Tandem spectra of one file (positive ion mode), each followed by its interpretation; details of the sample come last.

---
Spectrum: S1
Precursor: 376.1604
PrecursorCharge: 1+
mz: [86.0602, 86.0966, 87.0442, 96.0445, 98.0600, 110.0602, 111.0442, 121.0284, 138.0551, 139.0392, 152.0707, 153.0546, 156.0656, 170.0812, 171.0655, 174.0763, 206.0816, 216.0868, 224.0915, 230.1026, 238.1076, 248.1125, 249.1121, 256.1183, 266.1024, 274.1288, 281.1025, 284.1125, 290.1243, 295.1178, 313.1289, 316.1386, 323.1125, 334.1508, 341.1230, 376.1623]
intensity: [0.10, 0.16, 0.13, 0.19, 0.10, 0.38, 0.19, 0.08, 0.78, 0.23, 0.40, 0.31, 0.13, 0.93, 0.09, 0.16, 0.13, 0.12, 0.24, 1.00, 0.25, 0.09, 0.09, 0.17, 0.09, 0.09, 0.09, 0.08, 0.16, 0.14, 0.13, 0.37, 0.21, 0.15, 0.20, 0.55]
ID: Ion formula C16H26NO9+; adduct and structure open. Retention time: 228 s.
Peaks: 86.0602 = C4H8NO+; 86.0966 = C5H12N+; 87.0442 = C4H7O2+; 96.0445 = C5H6NO+; 98.0600 = C5H8NO+; 110.0602 = C6H8NO+; 111.0442 = C6H7O2+; 121.0284 = C7H5O2+; 138.0551 = C7H8NO2+; 139.0392 = C7H7O3+; 152.0707 = C8H10NO2+; 153.0546 = C8H9O3+; 156.0656 = C7H10NO3+; 170.0812 = C8H12NO3+; 171.0655 = C8H11O4+; 174.0763 = C7H12NO4+; 206.0816 = C11H12NO3+; 216.0868 = C9H14NO5+; 224.0915 = C11H14NO4+; 230.1026 = C10H16NO5+; 238.1076 = C12H16NO4+; 248.1125 = C10H18NO6+; 249.1121 = C14H17O4+; 256.1183 = C12H18NO5+; 266.1024 = C13H16NO5+; 274.1288 = C12H20NO6+; 281.1025 = C14H17O6+ (loss of C2H9NO3); 284.1125 = C13H18NO6+ (loss of C3H8O3); 290.1243 = C12H20NO7+ (loss of C4H6O2); 295.1178 = C15H19O6+ (loss of CH7NO3); 313.1289 = C15H21O7+ (loss of CH5NO2); 316.1386 = C14H22NO7+ (loss of C2H4O2); 323.1125 = C16H19O7+ (loss of 2 H2O + NH3); 334.1508 = C14H24NO8+ (loss of C2H2O); 341.1230 = C16H21O8+ (loss of H2O + NH3); 376.1623 = C16H26NO9+ (precursor)

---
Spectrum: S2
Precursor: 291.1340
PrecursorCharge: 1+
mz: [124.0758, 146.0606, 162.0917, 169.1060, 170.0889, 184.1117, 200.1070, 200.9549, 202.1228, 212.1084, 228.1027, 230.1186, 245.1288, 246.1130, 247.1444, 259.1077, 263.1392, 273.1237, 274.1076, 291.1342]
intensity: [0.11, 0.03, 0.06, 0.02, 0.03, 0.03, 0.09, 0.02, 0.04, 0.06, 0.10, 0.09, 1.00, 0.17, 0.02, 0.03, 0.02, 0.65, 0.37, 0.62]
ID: Ion formula C15H19N2O4+; adduct and structure open. Retention time: 231 s.
Peaks: 124.0758 = C7H10NO+; 162.0917 = C10H12NO+; 200.1070 = C13H14NO+ (loss of C2H5NO3); 228.1027 = C14H14NO2+ (loss of CH5NO2); 230.1186 = C14H16NO2+ (loss of CH3NO2); 245.1288 = C14H17N2O2+ (loss of CH2O2); 246.1130 = C14H16NO3+ (loss of CH3NO); 273.1237 = C15H17N2O3+ (loss of H2O); 274.1076 = C15H16NO4+ (loss of NH3); 291.1342 = C15H19N2O4+ (precursor)

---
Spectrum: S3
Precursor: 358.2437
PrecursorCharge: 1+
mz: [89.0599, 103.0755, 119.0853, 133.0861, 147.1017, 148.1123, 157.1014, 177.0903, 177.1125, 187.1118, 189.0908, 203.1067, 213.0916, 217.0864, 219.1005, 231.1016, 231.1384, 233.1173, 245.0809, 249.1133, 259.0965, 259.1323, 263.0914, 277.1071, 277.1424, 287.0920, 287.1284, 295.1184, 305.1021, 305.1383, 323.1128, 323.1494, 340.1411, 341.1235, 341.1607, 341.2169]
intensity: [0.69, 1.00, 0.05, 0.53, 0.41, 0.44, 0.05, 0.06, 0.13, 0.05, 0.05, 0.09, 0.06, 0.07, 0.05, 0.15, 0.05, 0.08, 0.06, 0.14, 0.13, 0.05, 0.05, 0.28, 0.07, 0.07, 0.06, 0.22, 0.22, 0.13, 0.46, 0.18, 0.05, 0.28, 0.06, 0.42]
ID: Ion formula C15H36NO8+; adduct and structure open. Class: Organooxygen compounds. Retention time: 232 s.
Peaks: 89.0599 = C4H9O2+; 103.0755 = C5H11O2+; 119.0853 = C9H11+; 133.0861 = C6H13O3+; 147.1017 = C7H15O3+; 157.1014 = C12H13+; 177.0903 = C11H13O2+; 177.1125 = C8H17O4+; 187.1118 = C13H15O+; 189.0908 = C12H13O2+; 341.2169 = C15H33O8+ (loss of NH3)

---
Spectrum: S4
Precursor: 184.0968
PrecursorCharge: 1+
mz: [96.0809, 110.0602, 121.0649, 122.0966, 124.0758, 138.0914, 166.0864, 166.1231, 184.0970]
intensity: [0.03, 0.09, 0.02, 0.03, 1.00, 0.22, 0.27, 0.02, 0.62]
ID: Ion C9H14NO3+, likely [M+H]+ of C9H13NO3; structure open. Retention time: 237 s.
Possible structures for C9H13NO3 [M+H]+ (probability): CC1(C)OC(=O)C2C(=O)NCCC21: 7%; O=C(O)CC12CCCN1C(=O)CC2 (in silico): 4%; something else: 89%
Peaks: 110.0602 = C6H8NO+ (loss of C3H6O2); 124.0758 = C7H10NO+ (loss of C2H4O2); 138.0914 = C8H12NO+ (loss of CH2O2); 166.0864 = C9H12NO2+ (loss of H2O); 184.0970 = C9H14NO3+ (precursor)

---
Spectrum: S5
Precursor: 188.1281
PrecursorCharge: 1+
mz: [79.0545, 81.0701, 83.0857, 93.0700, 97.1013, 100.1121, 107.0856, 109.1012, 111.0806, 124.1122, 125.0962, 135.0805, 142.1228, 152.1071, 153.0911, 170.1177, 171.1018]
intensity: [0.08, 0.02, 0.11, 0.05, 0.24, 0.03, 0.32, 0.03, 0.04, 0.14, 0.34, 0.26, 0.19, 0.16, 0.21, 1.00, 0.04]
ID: Ion C9H18NO3+, likely [M+H]+ of C9H17NO3; structure open. Retention time: 239 s.
Possible structures for C9H17NO3 [M+H]+ (probability): 9-amino-9-oxononanoic acid, NC(=O)CCCCCCCC(=O)O: 33%; 8-amino-7-oxononanoic acid, CC(N)C(=O)CCCCCC(=O)O: 7%; 8-amino-2-methyl-8-oxooctanoic acid, CC(CCCCCC(N)=O)C(=O)O: 5%; something else: 55%
Peaks: 79.0545 = C6H7+; 83.0857 = C6H11+; 93.0700 = C7H9+ (loss of C2H9NO3); 97.1013 = C7H13+ (loss of C2H5NO3); 107.0856 = C8H11+ (loss of CH7NO3); 124.1122 = C8H14N+ (loss of CH2O2 + H2O); 125.0962 = C8H13O+ (loss of CH5NO2); 135.0805 = C9H11O+ (loss of 2 H2O + NH3); 142.1228 = C8H16NO+ (loss of CH2O2); 152.1071 = C9H14NO+ (loss of 2 H2O); 153.0911 = C9H13O2+ (loss of H2O + NH3); 170.1177 = C9H16NO2+ (loss of H2O); 171.1018 = C9H15O3+ (loss of NH3)

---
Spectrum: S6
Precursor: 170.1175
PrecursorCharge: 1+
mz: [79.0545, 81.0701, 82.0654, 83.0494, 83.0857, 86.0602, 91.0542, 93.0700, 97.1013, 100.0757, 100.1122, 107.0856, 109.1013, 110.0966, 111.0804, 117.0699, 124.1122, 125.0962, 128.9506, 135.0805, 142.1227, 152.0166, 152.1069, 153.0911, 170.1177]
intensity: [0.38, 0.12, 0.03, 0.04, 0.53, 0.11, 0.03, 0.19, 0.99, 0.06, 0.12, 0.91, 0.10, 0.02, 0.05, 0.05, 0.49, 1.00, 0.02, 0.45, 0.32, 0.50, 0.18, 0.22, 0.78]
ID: Ion formula C9H16NO2+; adduct and structure open. Retention time: 239 s.
Peaks: 79.0545 = C6H7+ (loss of C3H9NO2); 81.0701 = C6H9+ (loss of C3H7NO2); 83.0857 = C6H11+ (loss of C3H5NO2); 86.0602 = C4H8NO+ (loss of C5H8O); 93.0700 = C7H9+ (loss of C2H7NO2); 97.1013 = C7H13+ (loss of C2H3NO2); 100.0757 = C5H10NO+ (loss of C4H6O); 100.1122 = C6H14N+ (loss of C3H2O2); 107.0856 = C8H11+ (loss of CH5NO2); 109.1013 = C8H13+ (loss of CH3NO2); 111.0804 = C7H11O+ (loss of C2H5NO); 117.0699 = C9H9+ (loss of 2 H2O + NH3); 124.1122 = C8H14N+ (loss of CH2O2); 125.0962 = C8H13O+ (loss of CH3NO); 135.0805 = C9H11O+ (loss of H2O + NH3); 142.1227 = C8H16NO+ (loss of CO); 152.1069 = C9H14NO+ (loss of H2O); 153.0911 = C9H13O2+ (loss of NH3); 170.1177 = C9H16NO2+ (precursor)

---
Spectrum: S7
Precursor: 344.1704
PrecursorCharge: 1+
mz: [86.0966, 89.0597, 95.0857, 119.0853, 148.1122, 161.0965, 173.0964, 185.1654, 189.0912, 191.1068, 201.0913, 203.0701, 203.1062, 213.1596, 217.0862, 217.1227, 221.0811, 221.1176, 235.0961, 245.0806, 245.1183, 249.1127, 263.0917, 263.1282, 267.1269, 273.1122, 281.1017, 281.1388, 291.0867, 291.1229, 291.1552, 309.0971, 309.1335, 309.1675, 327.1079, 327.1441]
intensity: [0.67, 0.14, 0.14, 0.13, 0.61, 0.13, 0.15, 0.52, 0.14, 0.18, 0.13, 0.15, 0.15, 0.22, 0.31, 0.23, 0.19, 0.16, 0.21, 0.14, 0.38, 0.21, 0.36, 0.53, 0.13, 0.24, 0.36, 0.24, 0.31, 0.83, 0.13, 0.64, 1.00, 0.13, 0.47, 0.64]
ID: Ion formula C16H26NO7+; adduct and structure open. Retention time: 242 s.
Peaks: 89.0597 = C4H9O2+; 95.0857 = C7H11+; 119.0853 = C9H11+; 161.0965 = C11H13O+; 173.0964 = C12H13O+; 189.0912 = C12H13O2+; 191.1068 = C12H15O2+; 201.0913 = C13H13O2+; 203.1062 = C13H15O2+; 217.0862 = C13H13O3+; 217.1227 = C14H17O2+; 221.1176 = C13H17O3+; 235.0961 = C13H15O4+; 245.0806 = C14H13O4+ (loss of C2H13NO3); 245.1183 = C15H17O3+ (loss of CH9NO4); 249.1127 = C14H17O4+ (loss of C2H9NO3); 263.0917 = C14H15O5+ (loss of C2H11NO2); 263.1282 = C15H19O4+ (loss of CH7NO3); 273.1122 = C16H17O4+ (loss of H9NO3); 281.1017 = C14H17O6+ (loss of C2H9NO); 281.1388 = C15H21O5+ (loss of CH5NO2); 291.1229 = C16H19O5+ (loss of 2 H2O + NH3); 309.1335 = C16H21O6+ (loss of H2O + NH3); 327.1441 = C16H23O7+ (loss of NH3)

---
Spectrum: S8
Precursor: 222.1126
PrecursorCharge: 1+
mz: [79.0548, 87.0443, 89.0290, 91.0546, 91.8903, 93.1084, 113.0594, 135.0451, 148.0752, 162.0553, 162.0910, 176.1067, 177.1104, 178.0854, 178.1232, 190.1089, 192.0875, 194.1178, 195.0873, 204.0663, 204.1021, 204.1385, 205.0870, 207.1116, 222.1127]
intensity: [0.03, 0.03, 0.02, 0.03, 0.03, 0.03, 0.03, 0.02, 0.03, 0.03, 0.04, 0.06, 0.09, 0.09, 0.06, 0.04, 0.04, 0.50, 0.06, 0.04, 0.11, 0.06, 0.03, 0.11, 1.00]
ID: Ion formula C12H16NO3+; adduct and structure open. Retention time: 242 s.
Peaks: 79.0548 = C6H7+; 87.0443 = C4H7O2+; 91.0546 = C7H7+; 113.0594 = C6H9O2+; 135.0451 = C8H7O2+ (loss of C4H9NO); 148.0752 = C9H10NO+ (loss of C3H6O2); 162.0553 = C9H8NO2+ (loss of C3H8O); 162.0910 = C10H12NO+ (loss of C2H4O2); 176.1067 = C11H14NO+ (loss of CH2O2); 178.0854 = C10H12NO2+ (loss of C2H4O); 178.1232 = C11H16NO+ (loss of CO2); 194.1178 = C11H16NO2+ (loss of CO); 204.1021 = C12H14NO2+ (loss of H2O); 205.0870 = C12H13O3+ (loss of NH3); 222.1127 = C12H16NO3+ (precursor)

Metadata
Source given for the study: Ocean Environmental Samples
MS platform: Q Exactive
Method: Q Exactive LC-MS
Project: 220420 PlumesBlooms EnvMetabOrbi
Keywords: Ocean
Accession: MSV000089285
